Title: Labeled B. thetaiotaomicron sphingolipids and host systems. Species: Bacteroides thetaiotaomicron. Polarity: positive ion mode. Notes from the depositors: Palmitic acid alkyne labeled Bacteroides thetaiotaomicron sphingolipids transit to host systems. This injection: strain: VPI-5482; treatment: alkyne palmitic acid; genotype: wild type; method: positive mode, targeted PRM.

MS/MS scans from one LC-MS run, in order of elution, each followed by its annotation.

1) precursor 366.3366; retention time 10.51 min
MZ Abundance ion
55.0545 48 C4H7+
56.0497 39
67.0543 147 C5H7+
69.0699 97 C5H9+
71.0492 34
74.0600 243 C3H8NO+
79.0542 41 C6H7+
81.0699 247 C6H9+
83.0855 90 C6H11+
84.0808 27
93.0699 74 C7H9+
95.0855 256 C7H11+
97.0648 26
97.1012 58 C7H13+
100.0756 28
107.0855 58 C8H11+
109.1012 134 C8H13+
121.1011 68 C9H13+
123.1168 45 C9H15+
135.1168 41 C10H15+
292.2993 23
294.2786 32
304.2993 278 C21H38N+ (loss of C2H6O2)
305.2833 83 C21H37O+ (loss of C2H7NO)
318.3149 26
322.3098 999 C21H40NO+ (loss of C2H4O)
348.3253 211 C23H42NO+ (loss of H2O)
366.3358 219 C23H44NO2+ precursor
Result: Composition C23H44NO2+; not identified further.

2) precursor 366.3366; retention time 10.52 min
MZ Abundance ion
55.0545 40 C4H7+
56.0497 41 C3H6N+
67.0543 151 C5H7+
69.0699 85 C5H9+
71.0492 34
74.0600 235 C3H8NO+
79.0542 39
81.0699 240 C6H9+
83.0855 90 C6H11+
84.0808 26
93.0699 75 C7H9+
95.0855 244 C7H11+
97.0648 24
97.1012 58 C7H13+
100.0756 27
107.0855 62 C8H11+
109.1012 131 C8H13+
121.1011 63 C9H13+
123.1168 48 C9H15+
135.1168 43 C10H15+
294.2786 26
304.2993 258 C21H38N+ (loss of C2H6O2)
305.2833 86 C21H37O+ (loss of C2H7NO)
322.3098 999 C21H40NO+ (loss of C2H4O)
348.3254 211 C23H42NO+ (loss of H2O)
366.3359 208 C23H44NO2+ precursor
Result: Composition C23H44NO2+; not identified further.

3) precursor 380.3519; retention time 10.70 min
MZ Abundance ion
55.0545 100 C4H7+
58.0654 113 C3H8N+
67.0543 273 C5H7+
69.0699 321 C5H9+
74.0600 277 C3H8NO+
81.0699 849 C6H9+
83.0855 246 C6H11+
91.0542 92 C7H7+
93.0699 162 C7H9+
95.0855 541 C7H11+
97.1012 106 C7H13+
98.9842 134
107.0855 102 C8H11+
109.1012 352 C8H13+
121.1012 194 C9H13+
135.1168 112 C10H15+
155.0103 493
179.8951 100
225.0667 97
277.6999 89
294.2788 218 C19H36NO+ (loss of C5H10O)
303.9353 113
304.2993 412 C21H38N+ (loss of C3H8O2)
305.2833 91 C21H37O+ (loss of C3H9NO)
322.3097 999 C21H40NO+ (loss of C3H6O)
336.3253 93 C22H42NO+ (loss of C2H4O)
362.3413 303 C24H44NO+ (loss of H2O)
380.3518 392 C24H46NO2+ precursor
Result: Composition C24H46NO2+; not identified further.

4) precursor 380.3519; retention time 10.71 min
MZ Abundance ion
55.0545 75 C4H7+
56.0498 83 C3H6N+
58.0654 75 C3H8N+
67.0543 212 C5H7+
69.0700 158 C5H9+
71.0492 78 C4H7O+
74.0600 232 C3H8NO+
80.9478 84
81.0699 343 C6H9+
83.0855 122 C6H11+
93.0699 168 C7H9+
95.0855 312 C7H11+
97.0648 89 C6H9O+
97.1012 80 C7H13+
107.0855 110 C8H11+
109.1012 303 C8H13+
121.1012 77 C9H13+
135.1168 115 C10H15+
155.0104 86
155.1152 81
294.2786 140 C19H36NO+ (loss of C5H10O)
303.9347 83
304.2993 150 C21H38N+ (loss of C3H8O2)
305.2835 89 C21H37O+ (loss of C3H9NO)
322.3098 999 C21H40NO+ (loss of C3H6O)
336.3256 112 C22H42NO+ (loss of C2H4O)
362.3411 238 C24H44NO+ (loss of H2O)
380.3515 241 C24H46NO2+ precursor
Result: Composition C24H46NO2+; not identified further.

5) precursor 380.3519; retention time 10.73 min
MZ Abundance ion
55.0545 82 C4H7+
58.0654 92 C3H8N+
67.0543 242 C5H7+
69.0699 127 C5H9+
71.0492 66 C4H7O+
71.0856 55 C5H11+
74.0600 299 C3H8NO+
79.0543 51 C6H7+
80.9479 92
81.0699 380 C6H9+
83.0855 88 C6H11+
93.0699 121 C7H9+
95.0855 323 C7H11+
97.0648 49 C6H9O+
97.1012 71 C7H13+
107.0855 87 C8H11+
109.1011 150 C8H13+
121.1012 108 C9H13+
123.1168 53 C9H15+
155.0104 88
294.2787 131 C19H36NO+ (loss of C5H10O)
304.2992 144 C21H38N+ (loss of C3H8O2)
305.2833 75 C21H37O+ (loss of C3H9NO)
318.3146 74 C22H40N+ (loss of C2H6O2)
322.3098 999 C21H40NO+ (loss of C3H6O)
336.3256 167 C22H42NO+ (loss of C2H4O)
362.3409 146 C24H44NO+ (loss of H2O)
380.3516 289 C24H46NO2+ precursor
Result: Composition C24H46NO2+; not identified further.

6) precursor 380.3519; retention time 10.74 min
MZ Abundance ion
55.0545 74 C4H7+
56.0498 78 C3H6N+
58.0654 101 C3H8N+
67.0543 207 C5H7+
69.0699 133 C5H9+
74.0600 332 C3H8NO+
79.0542 88 C6H7+
81.0699 321 C6H9+
83.0855 184 C6H11+
93.0699 116 C7H9+
95.0855 422 C7H11+
97.0648 62 C6H9O+
97.1012 75 C7H13+
107.0855 93 C8H11+
109.1012 242 C8H13+
121.1012 121 C9H13+
123.1168 79 C9H15+
135.1169 51 C10H15+
155.0103 69
264.2682 67 C18H34N+
294.2788 53 C19H36NO+ (loss of C5H10O)
303.9351 65
304.2993 184 C21H38N+ (loss of C3H8O2)
305.2834 77 C21H37O+ (loss of C3H9NO)
322.3098 999 C21H40NO+ (loss of C3H6O)
336.3255 123 C22H42NO+ (loss of C2H4O)
362.3410 169 C24H44NO+ (loss of H2O)
380.3517 241 C24H46NO2+ precursor
Result: Composition C24H46NO2+; not identified further.

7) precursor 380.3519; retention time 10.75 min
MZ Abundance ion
56.0497 66 C3H6N+
58.0653 109 C3H8N+
67.0543 207 C5H7+
69.0699 142 C5H9+
71.0492 57 C4H7O+
74.0600 279 C3H8NO+
81.0699 401 C6H9+
83.0855 135 C6H11+
91.0542 45 C7H7+
93.0698 83 C7H9+
95.0855 454 C7H11+
97.1012 110 C7H13+
107.0854 74 C8H11+
109.1011 129 C8H13+
114.0913 46 C6H12NO+
121.1011 114 C9H13+
135.1167 55 C10H15+
155.0103 60
264.2681 65 C18H34N+
292.2992 51 C20H38N+ (loss of C4H8O2)
294.2786 82 C19H36NO+ (loss of C5H10O)
304.2991 171 C21H38N+ (loss of C3H8O2)
305.2830 130 C21H37O+ (loss of C3H9NO)
318.3148 54 C22H40N+ (loss of C2H6O2)
322.3097 999 C21H40NO+ (loss of C3H6O)
336.3254 161 C22H42NO+ (loss of C2H4O)
362.3410 199 C24H44NO+ (loss of H2O)
380.3515 284 C24H46NO2+ precursor
Result: Composition C24H46NO2+; not identified further.

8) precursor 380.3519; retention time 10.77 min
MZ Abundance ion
56.0498 84 C3H6N+
58.0654 122 C3H8N+
67.0543 163 C5H7+
69.0699 144 C5H9+
71.0492 65 C4H7O+
74.0600 286 C3H8NO+
79.0542 66 C6H7+
81.0699 353 C6H9+
83.0855 147 C6H11+
93.0699 132 C7H9+
95.0855 435 C7H11+
97.0648 57 C6H9O+
97.1012 84 C7H13+
107.0856 80 C8H11+
109.1012 228 C8H13+
121.1012 86 C9H13+
123.1169 95 C9H15+
135.1169 65 C10H15+
171.1379 56 C10H19O2+
264.2683 62 C18H34N+
294.2786 113 C19H36NO+ (loss of C5H10O)
304.2993 156 C21H38N+ (loss of C3H8O2)
305.2834 100 C21H37O+ (loss of C3H9NO)
318.3150 78 C22H40N+ (loss of C2H6O2)
322.3099 999 C21H40NO+ (loss of C3H6O)
336.3255 200 C22H42NO+ (loss of C2H4O)
362.3411 225 C24H44NO+ (loss of H2O)
380.3517 280 C24H46NO2+ precursor
Result: Composition C24H46NO2+; not identified further.

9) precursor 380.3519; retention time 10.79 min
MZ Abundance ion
55.0545 67 C4H7+
56.0497 57 C3H6N+
58.0653 83 C3H8N+
67.0543 207 C5H7+
69.0699 173 C5H9+
71.0492 68 C4H7O+
74.0600 342 C3H8NO+
79.0542 53 C6H7+
81.0699 328 C6H9+
83.0855 125 C6H11+
93.0698 92 C7H9+
95.0855 391 C7H11+
97.0648 73 C6H9O+
97.1012 88 C7H13+
107.0855 131 C8H11+
109.1012 230 C8H13+
121.1011 85 C9H13+
123.1168 63 C9H15+
135.1167 49 C10H15+
294.2786 86 C19H36NO+ (loss of C5H10O)
304.2992 199 C21H38N+ (loss of C3H8O2)
305.2833 150 C21H37O+ (loss of C3H9NO)
318.3148 71 C22H40N+ (loss of C2H6O2)
322.3098 999 C21H40NO+ (loss of C3H6O)
332.3306 36
336.3253 173 C22H42NO+ (loss of C2H4O)
362.3411 206 C24H44NO+ (loss of H2O)
380.3515 263 C24H46NO2+ precursor
Result: Composition C24H46NO2+; not identified further.

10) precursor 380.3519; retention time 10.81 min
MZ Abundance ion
55.0545 59 C4H7+
56.0498 64 C3H6N+
58.0654 75 C3H8N+
67.0544 228 C5H7+
69.0700 109 C5H9+
71.0492 55 C4H7O+
74.0601 368 C3H8NO+
79.0543 53 C6H7+
80.9479 57
81.0699 323 C6H9+
83.0856 130 C6H11+
93.0699 77 C7H9+
95.0855 365 C7H11+
97.0648 57 C6H9O+
97.1012 71 C7H13+
107.0856 71 C8H11+
109.1012 176 C8H13+
121.1012 99 C9H13+
123.1168 65 C9H15+
135.1169 100 C10H15+
294.2787 99 C19H36NO+ (loss of C5H10O)
304.2995 184 C21H38N+ (loss of C3H8O2)
305.2837 123 C21H37O+ (loss of C3H9NO)
318.3150 65 C22H40N+ (loss of C2H6O2)
322.3100 999 C21H40NO+ (loss of C3H6O)
336.3257 186 C22H42NO+ (loss of C2H4O)
362.3412 186 C24H44NO+ (loss of H2O)
380.3517 217 C24H46NO2+ precursor
Result: Composition C24H46NO2+; not identified further.

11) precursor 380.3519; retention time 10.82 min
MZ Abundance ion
55.0545 72 C4H7+
56.0497 69 C3H6N+
58.0654 130 C3H8N+
67.0543 200 C5H7+
69.0699 119 C5H9+
74.0600 339 C3H8NO+
79.0542 49 C6H7+
80.9479 50
81.0699 296 C6H9+
83.0855 111 C6H11+
93.0699 123 C7H9+
95.0855 358 C7H11+
97.0648 47 C6H9O+
97.1012 78 C7H13+
107.0855 99 C8H11+
109.1012 161 C8H13+
121.1012 77 C9H13+
123.1169 43 C9H15+
135.1168 67 C10H15+
292.2997 33
294.2787 40 C19H36NO+ (loss of C5H10O)
304.2992 175 C21H38N+ (loss of C3H8O2)
305.2833 89 C21H37O+ (loss of C3H9NO)
318.3149 45 C22H40N+ (loss of C2H6O2)
322.3098 999 C21H40NO+ (loss of C3H6O)
336.3254 166 C22H42NO+ (loss of C2H4O)
362.3410 169 C24H44NO+ (loss of H2O)
380.3516 261 C24H46NO2+ precursor
Result: Composition C24H46NO2+; not identified further.

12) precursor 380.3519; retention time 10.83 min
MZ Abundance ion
55.0545 71 C4H7+
56.0497 48 C3H6N+
58.0653 78 C3H8N+
67.0543 189 C5H7+
69.0699 122 C5H9+
71.0492 42 C4H7O+
74.0600 294 C3H8NO+
79.0542 54 C6H7+
81.0699 311 C6H9+
83.0855 114 C6H11+
93.0699 129 C7H9+
95.0855 325 C7H11+
97.1012 54 C7H13+
105.0699 36
107.0855 59 C8H11+
109.1012 165 C8H13+
121.1012 91 C9H13+
123.1168 47 C9H15+
135.1168 77 C10H15+
294.2787 68 C19H36NO+ (loss of C5H10O)
304.2992 126 C21H38N+ (loss of C3H8O2)
305.2833 112 C21H37O+ (loss of C3H9NO)
318.3148 52 C22H40N+ (loss of C2H6O2)
322.3098 999 C21H40NO+ (loss of C3H6O)
332.3304 30
336.3255 209 C22H42NO+ (loss of C2H4O)
362.3411 197 C24H44NO+ (loss of H2O)
380.3516 254 C24H46NO2+ precursor
Result: Composition C24H46NO2+; not identified further.

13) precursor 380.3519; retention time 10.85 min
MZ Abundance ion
55.0545 71 C4H7+
56.0498 50 C3H6N+
58.0654 113 C3H8N+
67.0543 220 C5H7+
69.0700 124 C5H9+
71.0492 76 C4H7O+
74.0600 291 C3H8NO+
79.0542 82 C6H7+
81.0699 343 C6H9+
83.0855 99 C6H11+
93.0699 59 C7H9+
95.0855 415 C7H11+
97.0648 59 C6H9O+
97.1012 101 C7H13+
107.0855 66 C8H11+
109.1012 193 C8H13+
121.1012 92 C9H13+
123.1167 67 C9H15+
135.1168 86 C10H15+
155.0104 70
294.2787 47 C19H36NO+ (loss of C5H10O)
303.9342 54
304.2994 164 C21H38N+ (loss of C3H8O2)
305.2833 135 C21H37O+ (loss of C3H9NO)
322.3098 999 C21H40NO+ (loss of C3H6O)
336.3256 178 C22H42NO+ (loss of C2H4O)
362.3410 214 C24H44NO+ (loss of H2O)
380.3517 238 C24H46NO2+ precursor
Result: Composition C24H46NO2+; not identified further.

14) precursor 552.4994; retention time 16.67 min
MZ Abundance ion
57.0701 190 C4H9+
60.0446 474 C2H6NO+
67.0543 302 C5H7+
69.0699 259 C5H9+
71.0856 173 C5H11+
81.0699 533 C6H9+
83.0855 300 C6H11+
93.0699 97 C7H9+
95.0855 601 C7H11+
97.1012 176 C7H13+
107.0855 179 C8H11+
109.1012 276 C8H13+
111.1168 122 C8H15+
121.1012 140 C9H13+
123.1168 104 C9H15+
135.1168 148 C10H15+
250.2526 158 C17H32N+
254.2475 370 C16H32NO+
262.2525 797 C18H32N+
276.2682 463 C19H34N+
280.2630 999 C18H34NO+
294.2786 180 C19H36NO+
304.2629 137
322.2735 176 C20H36NO2+
326.3047 199 C20H40NO2+
516.4774 577 C34H62NO2+ (loss of 2 H2O)
534.4880 941 C34H64NO3+ (loss of H2O)
534.5242 151
Result: Best ion formula, uncertain: C34H66NO4+.

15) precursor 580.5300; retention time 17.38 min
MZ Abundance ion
58.0653 89 C3H8N+
67.0543 68 C5H7+
69.0699 60 C5H9+
74.0600 231 C3H8NO+
79.0542 21
81.0699 156 C6H9+
83.0855 68 C6H11+
93.0699 44 C7H9+
95.0855 153 C7H11+
97.1012 59 C7H13+
107.0855 43 C8H11+
109.1012 78 C8H13+
111.1168 26
121.1011 44 C9H13+
123.1168 35
135.1168 43 C10H15+
149.1324 27
233.2261 38
236.2370 37
250.2525 172 C17H32N+
251.2366 35
268.2630 108 C17H34NO+
276.2680 999 C19H34N+
294.2785 332 C19H36NO+
336.2890 51 C21H38NO2+
526.4980 29
544.5088 118 C36H66NO2+ (loss of 2 H2O)
562.5183 309 C36H68NO3+ (loss of H2O)
Result: Formula C36H69NO4 ([M+H]+), rings plus double bonds: 3. No structure assigned.

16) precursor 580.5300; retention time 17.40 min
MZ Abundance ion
58.0653 84 C3H8N+
67.0543 70 C5H7+
69.0699 52 C5H9+
74.0600 239 C3H8NO+
81.0699 158 C6H9+
83.0855 67 C6H11+
93.0699 41 C7H9+
95.0855 144 C7H11+
97.1012 60 C7H13+
107.0855 41 C8H11+
109.1012 75 C8H13+
111.1168 28
121.1012 49 C9H13+
123.1168 32
135.1168 40 C10H15+
149.1325 28
163.1480 22
233.2261 36
236.2370 38
250.2525 175 C17H32N+
251.2365 38
268.2630 112 C17H34NO+
276.2680 999 C19H34N+
294.2785 330 C19H36NO+
336.2890 59 C21H38NO2+
526.4981 32
544.5089 125 C36H66NO2+ (loss of 2 H2O)
562.5184 317 C36H68NO3+ (loss of H2O)
Result: Level 4: C36H69NO4 | [M+H]+.

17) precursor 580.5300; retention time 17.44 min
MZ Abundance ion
58.0654 77 C3H8N+
67.0543 70 C5H7+
69.0699 46 C5H9+
74.0600 212 C3H8NO+
79.0542 25
81.0699 150 C6H9+
83.0855 71 C6H11+
93.0699 42 C7H9+
95.0855 164 C7H11+
97.1012 60 C7H13+
107.0855 44 C8H11+
109.1012 79 C8H13+
111.1168 26
121.1012 46 C9H13+
123.1168 37
135.1168 43 C10H15+
149.1325 27
233.2261 30
236.2370 35
250.2526 160 C17H32N+
251.2366 35
268.2630 100 C17H34NO+
276.2681 999 C19H34N+
294.2785 345 C19H36NO+
336.2891 49 C21H38NO2+
526.4983 34
544.5088 110 C36H66NO2+ (loss of 2 H2O)
562.5184 302 C36H68NO3+ (loss of H2O)
Result: Formula C36H69NO4 ([M+H]+), rings plus double bonds: 3. No structure assigned.

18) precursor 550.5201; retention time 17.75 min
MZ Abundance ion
53.0506 24
57.0701 26
67.0543 34
69.0700 66 C5H9+
75.9999 26
81.0699 104 C6H9+
83.0855 48 C6H11+
84.8713 24
95.0855 88 C7H11+
97.0648 34
97.1012 57 C7H13+
109.1012 76 C8H13+
123.1168 25
135.1120 25
135.1167 25
135.1195 34
155.1122 34
179.8934 24
233.2263 40 C17H29+
264.2682 999 C18H34N+
268.2632 49 C17H34NO+
277.6953 26
282.2789 41 C18H36NO+
303.9338 45
340.4018 24
469.8458 26
514.4982 39
532.5081 106 C35H66NO2+ (loss of H2O)
Result: [M+H]+ of Cer 18:1;O2/17:1, C35H67NO3 (rule-based lipid annotation).

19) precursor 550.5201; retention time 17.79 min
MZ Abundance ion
67.0543 45 C5H7+
69.0699 44 C5H9+
81.0698 101 C6H9+
83.0855 44 C6H11+
95.0854 105 C7H11+
97.1011 43 C7H13+
109.1011 50 C8H13+
135.1167 21
251.2365 22
264.2679 999 C18H34N+
268.2630 69 C17H34NO+
282.2786 57 C18H36NO+
514.4979 67 C35H64NO+ (loss of 2 H2O)
532.5087 74 C35H66NO2+ (loss of H2O)
Result: [M+H]+ of Cer 18:1;O2/17:1, C35H67NO3 (rule-based lipid annotation). Double-bond positions are not determined.

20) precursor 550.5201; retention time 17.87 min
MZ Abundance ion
67.0543 52 C5H7+
69.0699 46 C5H9+
81.0699 84 C6H9+
83.0855 45 C6H11+
95.0855 107 C7H11+
97.1012 39
109.1012 59 C8H13+
121.1011 27
123.1168 20
251.2368 24
264.2682 999 C18H34N+
268.2630 61 C17H34NO+
282.2786 43 C18H36NO+
514.4981 70 C35H64NO+ (loss of 2 H2O)
532.5089 81 C35H66NO2+ (loss of H2O)
Result: Lipid: Cer 18:1;O2/17:1 (C35H67NO3, [M+H]+).

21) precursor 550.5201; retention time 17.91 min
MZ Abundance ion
67.0543 26
69.0699 55 C5H9+
81.0698 97 C6H9+
83.0855 42 C6H11+
95.0855 98 C7H11+
97.1012 40
109.1011 50 C8H13+
121.1011 25
135.1166 26
221.9977 30
233.2261 21
251.2366 35
264.2681 999 C18H34N+
268.2629 77 C17H34NO+
282.2787 60 C18H36NO+
303.9342 39
514.4979 92 C35H64NO+ (loss of 2 H2O)
532.5088 109 C35H66NO2+ (loss of H2O)
Result: Level 3: Cer 18:1;O2/17:1 | C35H67NO3 | [M+H]+.
